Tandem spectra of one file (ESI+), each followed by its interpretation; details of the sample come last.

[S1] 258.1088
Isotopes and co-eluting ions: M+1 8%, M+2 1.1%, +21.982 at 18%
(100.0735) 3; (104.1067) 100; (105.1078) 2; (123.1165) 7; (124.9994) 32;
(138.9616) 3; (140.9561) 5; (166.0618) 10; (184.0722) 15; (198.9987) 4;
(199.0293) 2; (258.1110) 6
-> Putatively Glycero-3-phosphocholine (C8H20NO6P, [M+H]+): C[N+](C)(C)CCOP(=O)([O-])OCC(O)CO. Belongs to Lipids and lipid-like molecules / Glycerophospholipids. Elutes at 133 s. Energy setting: 18.
Annotated peaks: m/z 258.1110 C8H21NO6P+ precursor; m/z 184.0722 C5H15NO4P+ phosphocholine head group; m/z 166.0618 C5H13NO3P+ (*P(=O)([O-])OCC[N+](C)(C)C); m/z 124.9994 C2H6O4P+; m/z 104.1067 C5H14NO+ choline

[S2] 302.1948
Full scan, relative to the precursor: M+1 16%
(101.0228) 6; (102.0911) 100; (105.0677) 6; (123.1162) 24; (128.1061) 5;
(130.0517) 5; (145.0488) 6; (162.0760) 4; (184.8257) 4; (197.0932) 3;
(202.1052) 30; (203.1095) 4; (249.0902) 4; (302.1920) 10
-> Likely formula C15H27NO5 ([M+H]+, ion C15H28NO5+). Elutes at 263 s. Energy setting: 22.
Annotated peaks: m/z 302.1920 C15H28NO5+ precursor; m/z 202.1052 C9H16NO4+; m/z 162.0760 C6H12NO4+; m/z 145.0488 C6H9O4+; m/z 128.1061 C7H14NO+; m/z 123.1162 C9H15+; m/z 102.0911 C5H12NO+; m/z 101.0228 C4H5O3+
Possible structures for C15H27NO5 [M+H]+ (probability): CC1(C)CC(O)CC(C)(C)N1CCOC(=O)CCC(=O)O (0.30); CC1(C)CC(OC(=O)CCC(=O)O)CC(C)(C)N1CCO (0.30); other (0.40)

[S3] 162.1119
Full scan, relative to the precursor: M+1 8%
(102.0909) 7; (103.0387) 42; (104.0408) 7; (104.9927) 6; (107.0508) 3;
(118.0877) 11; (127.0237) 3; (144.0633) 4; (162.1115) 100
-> Composition C7H16NO3+; not identified further. Elutes at 120 s. Energy setting: 10.5.
Annotated peaks: m/z 162.1115 C7H16NO3+ precursor; m/z 103.0387 C4H7O3+; m/z 102.0909 C5H12NO+

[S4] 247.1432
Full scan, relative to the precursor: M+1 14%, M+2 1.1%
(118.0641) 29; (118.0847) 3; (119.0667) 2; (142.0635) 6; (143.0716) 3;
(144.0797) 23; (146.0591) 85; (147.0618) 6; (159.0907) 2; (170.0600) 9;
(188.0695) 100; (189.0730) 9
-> Composition C14H19N2O2+; not identified further. Class: Carboxylic acids and derivatives. Elutes at 200 s. Energy setting: 17.
Annotated peaks: m/z 188.0695 C11H10NO2+; m/z 146.0591 C9H8NO+; m/z 144.0797 C10H10N+; m/z 142.0635 C10H8N+; m/z 118.0641 C8H8N+

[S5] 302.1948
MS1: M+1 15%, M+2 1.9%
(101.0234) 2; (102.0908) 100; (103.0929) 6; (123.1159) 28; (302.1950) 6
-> Likely formula C15H27NO5 ([M+H]+, ion C15H28NO5+). Elutes at 197 s. Energy setting: 22.
Annotated peaks: m/z 302.1950 C15H28NO5+ precursor; m/z 123.1159 C9H15+; m/z 102.0908 C5H12NO+
Possible structures for C15H27NO5 [M+H]+ (probability): CC1(C)CC(OC(=O)CCC(=O)O)CC(C)(C)N1CCO (0.58); CC1(C)CC(O)CC(C)(C)N1CCOC(=O)CCC(=O)O (0.05); CCON1C(C)(C)CC(OC(=O)CCC(=O)O)CC1(C)C (0.04); CC(O)N1C(C)(C)CC(OC(=O)CCC(=O)O)CC1(C)C (0.03); other (0.30)

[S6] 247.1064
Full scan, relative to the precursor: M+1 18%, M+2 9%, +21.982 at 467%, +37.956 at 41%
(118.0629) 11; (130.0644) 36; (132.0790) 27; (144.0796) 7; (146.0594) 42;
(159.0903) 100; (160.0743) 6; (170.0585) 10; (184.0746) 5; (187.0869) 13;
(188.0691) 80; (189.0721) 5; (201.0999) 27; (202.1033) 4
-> Level 2: N-Acetyltryptophan | C13H14N2O3 | [M+H]+ | CC(=O)NC(Cc1c[nH]c2ccccc12)C(=O)O. Elutes at 88 s. Energy setting: 17.3.
Annotated peaks: m/z 188.0691 C11H10NO2+ (*C(Cc1c[nH]c2ccccc12)C(=O)O); m/z 184.0746 C12H10NO+; m/z 170.0585 C11H8NO+; m/z 160.0743 C10H10NO+; m/z 159.0903 C10H11N2+ tryptophan immonium; m/z 146.0594 C9H8NO+; m/z 144.0796 C10H10N+; m/z 132.0790 C9H10N+ (*Cc1c[nH]c2ccccc12); m/z 130.0644 C9H8N+ indolylmethyl (quinolinium)

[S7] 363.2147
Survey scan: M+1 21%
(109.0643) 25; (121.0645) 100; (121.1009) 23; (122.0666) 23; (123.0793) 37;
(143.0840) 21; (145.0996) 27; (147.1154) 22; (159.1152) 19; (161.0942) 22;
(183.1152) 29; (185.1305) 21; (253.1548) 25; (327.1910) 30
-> Hydrocortisone, CC12CCC(=O)C=C1CCC1C2C(O)CC2(C)C1CCC2(O)C(=O)CO or a close isomer (C21H30O5, [M+H]+). Class: Steroids and steroid derivatives. Elutes at 276 s. Energy setting: 27.
Annotated peaks: m/z 185.1305 C14H17+; m/z 183.1152 C14H15+; m/z 161.0942 C11H13O+; m/z 159.1152 C12H15+; m/z 147.1154 C11H15+; m/z 145.0996 C11H13+; m/z 143.0840 C11H11+; m/z 123.0793 C8H11O+; m/z 121.1009 C9H13+; m/z 121.0645 C8H9O+; m/z 109.0643 C7H9O+
Possible structures for C21H30O5 [M+H]+ (probability): Hydrocortisone, CC12CCC(=O)C=C1CCC1C2C(O)CC2(C)C1CCC2(O)C(=O)CO (0.42); CC12CCC(=O)C=C1CCC1C2C(O)CC2(C=O)C(C(O)CO)CCC12 (0.13); CC12CCC(=O)C=C1CCC1(O)C2CCC2(C)C1CCC2(O)C(=O)CO (0.07); other (0.38)

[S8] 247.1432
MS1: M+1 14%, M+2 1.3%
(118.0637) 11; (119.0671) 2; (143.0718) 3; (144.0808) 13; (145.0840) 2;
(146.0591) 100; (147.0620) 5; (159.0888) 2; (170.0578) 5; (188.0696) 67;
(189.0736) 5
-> Composition C14H19N2O2+; not identified further. Class: Carboxylic acids and derivatives. Elutes at 224 s. Energy setting: 17.
Annotated peaks: m/z 188.0696 C11H10NO2+; m/z 146.0591 C9H8NO+; m/z 144.0808 C10H10N+; m/z 118.0637 C8H8N+

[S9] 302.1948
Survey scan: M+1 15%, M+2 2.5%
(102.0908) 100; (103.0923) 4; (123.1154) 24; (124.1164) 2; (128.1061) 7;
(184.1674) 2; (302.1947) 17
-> Likely formula C15H27NO5 ([M+H]+, ion C15H28NO5+). Elutes at 218 s. Energy setting: 22.
Annotated peaks: m/z 302.1947 C15H28NO5+ precursor; m/z 128.1061 C7H14NO+; m/z 123.1154 C9H15+; m/z 102.0908 C5H12NO+
Possible structures for C15H27NO5 [M+H]+ (probability): CC1(C)CC(OC(=O)CCC(=O)O)CC(C)(C)N1CCO (0.59); CC1(C)CC(O)CC(C)(C)N1CCOC(=O)CCC(=O)O (0.05); CCON1C(C)(C)CC(OC(=O)CCC(=O)O)CC1(C)C (0.04); CC(O)N1C(C)(C)CC(OC(=O)CCC(=O)O)CC1(C)C (0.03); other (0.29)

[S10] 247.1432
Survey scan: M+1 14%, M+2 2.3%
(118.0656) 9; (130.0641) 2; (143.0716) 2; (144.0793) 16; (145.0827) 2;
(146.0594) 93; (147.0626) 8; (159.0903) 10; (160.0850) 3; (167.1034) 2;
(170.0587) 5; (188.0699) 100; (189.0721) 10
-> Composition C14H19N2O2+; not identified further. Class: Carboxylic acids and derivatives. Elutes at 236 s. Energy setting: 17.
Annotated peaks: m/z 188.0699 C11H10NO2+; m/z 170.0587 C11H8NO+; m/z 159.0903 C10H11N2+; m/z 146.0594 C9H8NO+; m/z 144.0793 C10H10N+

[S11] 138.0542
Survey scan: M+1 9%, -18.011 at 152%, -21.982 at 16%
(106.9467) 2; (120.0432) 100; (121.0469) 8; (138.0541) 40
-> Composition C7H8NO2+; not identified further. Elutes at 111 s. Energy setting: 9.
Annotated peaks: m/z 138.0541 C7H8NO2+ precursor; m/z 120.0432 C7H6NO+

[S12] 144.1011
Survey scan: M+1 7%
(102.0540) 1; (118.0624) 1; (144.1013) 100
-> Composition C7H14NO2+; not identified further. Elutes at 190 s. Energy setting: 9.
Annotated peaks: m/z 144.1013 C7H14NO2+ precursor; m/z 102.0540 C4H8NO2+

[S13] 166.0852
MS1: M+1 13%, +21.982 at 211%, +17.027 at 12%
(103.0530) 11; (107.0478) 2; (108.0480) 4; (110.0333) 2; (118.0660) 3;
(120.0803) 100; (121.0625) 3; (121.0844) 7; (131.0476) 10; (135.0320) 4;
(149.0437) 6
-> Phenylalanine, NC(Cc1ccccc1)C(=O)O; C9H11NO2, [M+H]+. No standard was run. Elutes at 108 s. Energy setting: 11.
Annotated peaks: m/z 131.0476 C9H7O+; m/z 120.0803 C8H10N+ phenylalanine immonium; m/z 103.0530 C8H7+
Possible structures for C9H11NO2 [M+H]+ (probability): Phenylalanine, NC(Cc1ccccc1)C(=O)O (0.91); other (0.09)

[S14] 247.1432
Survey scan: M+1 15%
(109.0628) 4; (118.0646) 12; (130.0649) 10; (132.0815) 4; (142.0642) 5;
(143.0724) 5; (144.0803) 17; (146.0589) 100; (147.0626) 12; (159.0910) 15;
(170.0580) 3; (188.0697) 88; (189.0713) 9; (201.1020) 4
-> Composition C14H19N2O2+; not identified further. Elutes at 268 s. Energy setting: 17.
Annotated peaks: m/z 201.1020 C12H13N2O+; m/z 188.0697 C11H10NO2+; m/z 159.0910 C10H11N2+; m/z 146.0589 C9H8NO+; m/z 144.0803 C10H10N+; m/z 142.0642 C10H8N+; m/z 130.0649 C9H8N+; m/z 118.0646 C8H8N+

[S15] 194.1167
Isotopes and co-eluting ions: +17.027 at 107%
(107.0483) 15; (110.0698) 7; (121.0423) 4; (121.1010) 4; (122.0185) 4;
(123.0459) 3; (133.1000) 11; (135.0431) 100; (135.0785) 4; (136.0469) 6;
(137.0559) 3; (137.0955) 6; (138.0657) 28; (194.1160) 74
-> Composition C11H16NO2+; not identified further. Elutes at 256 s. Energy setting: 13.
Annotated peaks: m/z 194.1160 C11H16NO2+ precursor; m/z 137.0955 C9H13O+; m/z 135.0431 C8H7O2+; m/z 133.1000 C10H13+; m/z 121.1010 C9H13+; m/z 107.0483 C7H7O+

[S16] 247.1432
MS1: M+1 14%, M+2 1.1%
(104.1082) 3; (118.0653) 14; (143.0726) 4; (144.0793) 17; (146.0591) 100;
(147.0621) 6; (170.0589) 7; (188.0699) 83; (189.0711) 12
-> Composition C14H19N2O2+; not identified further. Class: Carboxylic acids and derivatives. Elutes at 190 s. Energy setting: 17.
Annotated peaks: m/z 188.0699 C11H10NO2+; m/z 170.0589 C11H8NO+; m/z 146.0591 C9H8NO+; m/z 144.0793 C10H10N+; m/z 118.0653 C8H8N+

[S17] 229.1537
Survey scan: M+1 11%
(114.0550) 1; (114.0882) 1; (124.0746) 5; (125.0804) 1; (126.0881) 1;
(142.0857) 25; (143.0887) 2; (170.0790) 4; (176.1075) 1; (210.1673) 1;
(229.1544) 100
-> Composition C11H21N2O3+; not identified further. Elutes at 262 s. Energy setting: 16.
Annotated peaks: m/z 229.1544 C11H21N2O3+ precursor; m/z 142.0857 C7H12NO2+; m/z 124.0746 C7H10NO+; m/z 114.0550 C5H8NO2+
Possible structures (probability): Tmap, CC(C(=O)N1CCCC1C(=O)[O-])[N+](C)(C)C as [M]+ (0.54); C[N+](C)(C)CCC(=O)N1CCCC1C(=O)O as [M]+ (in silico) (0.03); other (0.43)

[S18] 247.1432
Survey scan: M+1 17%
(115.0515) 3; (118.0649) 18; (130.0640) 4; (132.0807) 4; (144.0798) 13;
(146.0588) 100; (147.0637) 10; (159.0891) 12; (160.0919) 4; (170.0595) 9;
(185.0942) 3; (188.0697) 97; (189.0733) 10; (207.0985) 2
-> Composition C14H19N2O2+; not identified further. Class: Carboxylic acids and derivatives. Elutes at 259 s. Energy setting: 17.
Annotated peaks: m/z 188.0697 C11H10NO2+; m/z 170.0595 C11H8NO+; m/z 146.0588 C9H8NO+; m/z 144.0798 C10H10N+; m/z 118.0649 C8H8N+

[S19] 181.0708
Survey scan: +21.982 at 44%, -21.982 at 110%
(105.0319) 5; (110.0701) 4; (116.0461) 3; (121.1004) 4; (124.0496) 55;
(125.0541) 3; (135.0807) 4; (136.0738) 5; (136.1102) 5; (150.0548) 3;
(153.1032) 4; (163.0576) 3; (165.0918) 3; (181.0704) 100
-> Likely formula C7H8N4O2 ([M+H]+, ion C7H9N4O2+). Elutes at 156 s. Energy setting: 12.
Annotated peaks: m/z 181.0704 C7H9N4O2+ precursor; m/z 124.0496 C5H6N3O+; m/z 110.0701 C5H8N3+
Possible structures for C7H8N4O2 [M+H]+ (probability): Paraxanthine, Cn1c(O)nc2ncn(C)c2c1=O (0.10); Theobromine, Cn1cnc2c1c(=O)[nH]c(=O)n2C (0.07); Cn1c2ncnc-2c(O)n(C)c1=O (0.07); Theophylline, Cn1c(=O)c2[nH]cnc2n(C)c1=O (0.07); other (0.69)

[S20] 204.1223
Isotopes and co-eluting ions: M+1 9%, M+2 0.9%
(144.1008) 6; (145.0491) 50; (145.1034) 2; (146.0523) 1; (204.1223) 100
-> Composition C9H18NO4+; not identified further. Elutes at 169 s. Energy setting: 14.
Annotated peaks: m/z 204.1223 C9H18NO4+ precursor; m/z 145.0491 C6H9O4+; m/z 144.1008 C7H14NO2+

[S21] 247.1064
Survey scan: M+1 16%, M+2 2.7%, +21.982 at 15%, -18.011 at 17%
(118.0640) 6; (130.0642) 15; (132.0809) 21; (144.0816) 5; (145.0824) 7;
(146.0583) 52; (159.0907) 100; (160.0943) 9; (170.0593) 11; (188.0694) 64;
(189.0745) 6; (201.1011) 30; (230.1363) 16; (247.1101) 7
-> Composition C13H15N2O3+; not identified further. This ion alone may not settle the call. Elutes at 148 s. Energy setting: 17.3.
Annotated peaks: m/z 201.1011 C12H13N2O+; m/z 188.0694 C11H10NO2+; m/z 170.0593 C11H8NO+; m/z 159.0907 C10H11N2+; m/z 146.0583 C9H8NO+; m/z 132.0809 C9H10N+; m/z 130.0642 C9H8N+; m/z 118.0640 C8H8N+

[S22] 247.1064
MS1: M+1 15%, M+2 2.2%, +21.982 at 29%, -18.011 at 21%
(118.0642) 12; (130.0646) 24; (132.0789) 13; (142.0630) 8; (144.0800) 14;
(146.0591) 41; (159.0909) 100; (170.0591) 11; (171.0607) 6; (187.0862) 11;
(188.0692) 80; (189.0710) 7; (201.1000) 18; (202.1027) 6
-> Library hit: N-Acetyltryptophan; C13H14N2O3; [M+H]+; CC(=O)NC(Cc1c[nH]c2ccccc12)C(=O)O. Class: Organic acids and derivatives / Carboxylic acids and derivatives. Elutes at 112 s. Energy setting: 17.3.
Annotated peaks: m/z 188.0692 C11H10NO2+ (*C(Cc1c[nH]c2ccccc12)C(=O)O); m/z 187.0862 C11H11N2O+; m/z 170.0591 C11H8NO+; m/z 159.0909 C10H11N2+ tryptophan immonium; m/z 146.0591 C9H8NO+; m/z 144.0800 C10H10N+; m/z 130.0646 C9H8N+ indolylmethyl (quinolinium); m/z 118.0642 C8H8N+ (*c1c[nH]c2ccccc12)

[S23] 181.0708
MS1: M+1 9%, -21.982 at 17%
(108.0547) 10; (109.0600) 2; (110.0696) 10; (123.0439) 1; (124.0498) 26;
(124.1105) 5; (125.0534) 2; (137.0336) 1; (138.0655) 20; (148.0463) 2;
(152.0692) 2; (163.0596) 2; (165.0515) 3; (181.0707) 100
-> Likely formula C7H8N4O2 ([M+H]+, ion C7H9N4O2+). Elutes at 119 s. Energy setting: 12.
Annotated peaks: m/z 181.0707 C7H9N4O2+ precursor; m/z 165.0515 C7H7N3O2+•; m/z 163.0596 C7H7N4O+; m/z 138.0655 C6H8N3O+; m/z 137.0336 C6H5N2O2+; m/z 124.0498 C5H6N3O+; m/z 108.0547 C5H6N3+
Possible structures for C7H8N4O2 [M+H]+ (probability): Theobromine, Cn1cnc2c1c(=O)[nH]c(=O)n2C (0.16); 1,7-dimethyl-5H-purine-2,6-dione, CN1C(=O)N=C2N=CN(C)C2C1=O (0.05); 3,8-dimethylimidazo[1,2-a][1,3,5]triazine-2,4-dione, Cn1c(=O)nc2n(C)ccn2c1=O (0.04); 3,9-dimethylpurine-2,6-dione, Cn1cnc2c(=O)[nH]c(=O)n(C)c21 (0.03); Cn1c(O)nc2c1cnc(=O)n2C (in silico) (0.03); other (0.69)

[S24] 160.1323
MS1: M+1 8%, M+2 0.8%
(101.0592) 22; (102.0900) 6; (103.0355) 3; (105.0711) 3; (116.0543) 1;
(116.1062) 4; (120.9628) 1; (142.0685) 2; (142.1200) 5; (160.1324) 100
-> Composition C8H18NO2+; not identified further. May be an in-source fragment. Elutes at 191 s. Energy setting: 10.
Annotated peaks: m/z 160.1324 C8H18NO2+ precursor; m/z 116.1062 C6H14NO+; m/z 102.0900 C5H12NO+; m/z 101.0592 C5H9O2+

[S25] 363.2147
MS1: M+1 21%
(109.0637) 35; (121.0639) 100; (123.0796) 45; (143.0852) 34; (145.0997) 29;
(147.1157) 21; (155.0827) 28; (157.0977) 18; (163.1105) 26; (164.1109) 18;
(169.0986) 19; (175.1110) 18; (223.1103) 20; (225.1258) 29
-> Level 3: C21H30O5 | [M+H]+ | Hydrocortisone or isomer | CC12CCC(=O)C=C1CCC1C2C(O)CC2(C)C1CCC2(O)C(=O)CO. Elutes at 269 s. Energy setting: 27.
Annotated peaks: m/z 175.1110 C12H15O+; m/z 163.1105 C11H15O+; m/z 147.1157 C11H15+; m/z 145.0997 C11H13+; m/z 143.0852 C11H11+; m/z 123.0796 C8H11O+; m/z 121.0639 C8H9O+; m/z 109.0637 C7H9O+

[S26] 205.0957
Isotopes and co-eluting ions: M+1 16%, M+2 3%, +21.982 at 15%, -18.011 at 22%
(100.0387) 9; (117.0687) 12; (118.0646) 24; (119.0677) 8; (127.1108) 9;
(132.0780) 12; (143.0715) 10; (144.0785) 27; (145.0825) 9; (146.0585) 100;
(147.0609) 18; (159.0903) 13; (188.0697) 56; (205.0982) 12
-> Formula C11H12N2O2, ion [M+H]+. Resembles Tryptophan (NC(Cc1c[nH]c2ccccc12)C(=O)O) but not peak for peak; possibly an isomer. Class: Indoles and derivatives. Elutes at 103 s. Energy setting: 14.
Annotated peaks: m/z 205.0982 C11H13N2O2+ precursor; m/z 188.0697 C11H10NO2+; m/z 159.0903 C10H11N2+; m/z 146.0585 C9H8NO+; m/z 143.0715 C10H9N+•; m/z 118.0646 C8H8N+; m/z 117.0687 C9H9+

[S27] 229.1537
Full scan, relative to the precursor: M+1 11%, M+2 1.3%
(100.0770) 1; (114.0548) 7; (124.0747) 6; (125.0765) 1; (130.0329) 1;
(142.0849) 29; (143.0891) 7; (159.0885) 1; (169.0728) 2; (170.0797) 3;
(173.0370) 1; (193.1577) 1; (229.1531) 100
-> Composition C11H21N2O3+; not identified further. Elutes at 271 s. Energy setting: 16.
Annotated peaks: m/z 229.1531 C11H21N2O3+ precursor; m/z 170.0797 C8H12NO3+; m/z 142.0849 C7H12NO2+; m/z 124.0747 C7H10NO+; m/z 114.0548 C5H8NO2+
Possible structures (probability): Tmap, CC(C(=O)N1CCCC1C(=O)[O-])[N+](C)(C)C as [M]+ (0.53); C[N+](C)(C)CCC(=O)N1CCCC1C(=O)O as [M]+ (in silico) (0.03); other (0.44)

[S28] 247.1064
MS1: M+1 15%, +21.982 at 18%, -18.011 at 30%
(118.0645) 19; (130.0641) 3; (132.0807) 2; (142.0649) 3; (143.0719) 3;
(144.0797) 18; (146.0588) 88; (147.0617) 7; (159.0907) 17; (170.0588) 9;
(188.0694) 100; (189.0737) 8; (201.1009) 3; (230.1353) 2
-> Tentative: N-Acetyltryptophan (C13H14N2O3, [M+H]+), CC(=O)NC(Cc1c[nH]c2ccccc12)C(=O)O, or a close isomer. Elutes at 179 s. Energy setting: 17.3.
Annotated peaks: m/z 201.1009 C12H13N2O+; m/z 188.0694 C11H10NO2+; m/z 170.0588 C11H8NO+; m/z 159.0907 C10H11N2+; m/z 146.0588 C9H8NO+; m/z 144.0797 C10H10N+; m/z 142.0649 C10H8N+; m/z 132.0807 C9H10N+; m/z 130.0641 C9H8N+; m/z 118.0645 C8H8N+

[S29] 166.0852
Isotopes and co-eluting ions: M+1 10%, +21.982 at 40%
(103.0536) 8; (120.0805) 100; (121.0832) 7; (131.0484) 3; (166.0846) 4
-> Phenylalanine, NC(Cc1ccccc1)C(=O)O; C9H11NO2, [M+H]+. No standard was run. Class: Carboxylic acids and derivatives. Elutes at 94 s. Energy setting: 11.
Annotated peaks: m/z 166.0846 C9H12NO2+ precursor; m/z 120.0805 C8H10N+ phenylalanine immonium; m/z 103.0536 C8H7+
Possible structures for C9H11NO2 [M+H]+ (probability): Phenylalanine, NC(Cc1ccccc1)C(=O)O (0.93); other (0.07)

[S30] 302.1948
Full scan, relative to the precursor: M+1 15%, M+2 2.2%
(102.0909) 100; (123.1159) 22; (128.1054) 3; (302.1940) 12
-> Likely formula C15H27NO5 ([M+H]+, ion C15H28NO5+). Elutes at 188 s. Energy setting: 22.
Annotated peaks: m/z 302.1940 C15H28NO5+ precursor; m/z 123.1159 C9H15+; m/z 102.0909 C5H12NO+
Possible structures for C15H27NO5 [M+H]+ (probability): CC1(C)CC(OC(=O)CCC(=O)O)CC(C)(C)N1CCO (0.59); CC1(C)CC(O)CC(C)(C)N1CCOC(=O)CCC(=O)O (0.05); CCON1C(C)(C)CC(OC(=O)CCC(=O)O)CC1(C)C (0.04); CC(O)N1C(C)(C)CC(OC(=O)CCC(=O)O)CC1(C)C (0.03); other (0.29)

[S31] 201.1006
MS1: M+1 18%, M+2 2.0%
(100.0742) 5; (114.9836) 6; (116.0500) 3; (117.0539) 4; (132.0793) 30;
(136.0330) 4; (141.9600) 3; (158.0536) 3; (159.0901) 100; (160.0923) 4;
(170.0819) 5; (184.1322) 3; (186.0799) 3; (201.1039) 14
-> Composition C12H13N2O+; not identified further. May be an in-source fragment. Elutes at 102 s. Energy setting: 14.
Annotated peaks: m/z 159.0901 C10H11N2+; m/z 132.0793 C9H10N+

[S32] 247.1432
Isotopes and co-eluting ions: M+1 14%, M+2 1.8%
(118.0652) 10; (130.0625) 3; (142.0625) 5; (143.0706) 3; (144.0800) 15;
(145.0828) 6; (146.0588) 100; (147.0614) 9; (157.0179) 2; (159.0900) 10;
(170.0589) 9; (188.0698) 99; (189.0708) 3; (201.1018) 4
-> Composition C14H19N2O2+; not identified further. Elutes at 246 s. Energy setting: 17.
Annotated peaks: m/z 201.1018 C12H13N2O+; m/z 188.0698 C11H10NO2+; m/z 170.0589 C11H8NO+; m/z 159.0900 C10H11N2+; m/z 146.0588 C9H8NO+; m/z 144.0800 C10H10N+; m/z 118.0652 C8H8N+

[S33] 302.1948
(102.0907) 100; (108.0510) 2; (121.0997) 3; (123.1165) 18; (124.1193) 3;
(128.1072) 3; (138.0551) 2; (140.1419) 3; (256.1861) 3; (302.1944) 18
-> Likely formula C15H27NO5 ([M+H]+, ion C15H28NO5+). Elutes at 232 s. Energy setting: 22.
Annotated peaks: m/z 302.1944 C15H28NO5+ precursor; m/z 123.1165 C9H15+; m/z 102.0907 C5H12NO+
Possible structures for C15H27NO5 [M+H]+ (probability): CC1(C)CC(OC(=O)CCC(=O)O)CC(C)(C)N1CCO (0.57); CC1(C)CC(O)CC(C)(C)N1CCOC(=O)CCC(=O)O (0.05); CCON1C(C)(C)CC(OC(=O)CCC(=O)O)CC1(C)C (0.04); CC(O)N1C(C)(C)CC(OC(=O)CCC(=O)O)CC1(C)C (0.03); other (0.31)

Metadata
Source: Homo sapiens
MS platform: Agilent 6550 QTOF
Clinical group: unexplained infertility
Material: follicular fluid
Method: RPLC positive mode
Sample metadata: fertility status: UI; sample source: Follicular fluid
Study: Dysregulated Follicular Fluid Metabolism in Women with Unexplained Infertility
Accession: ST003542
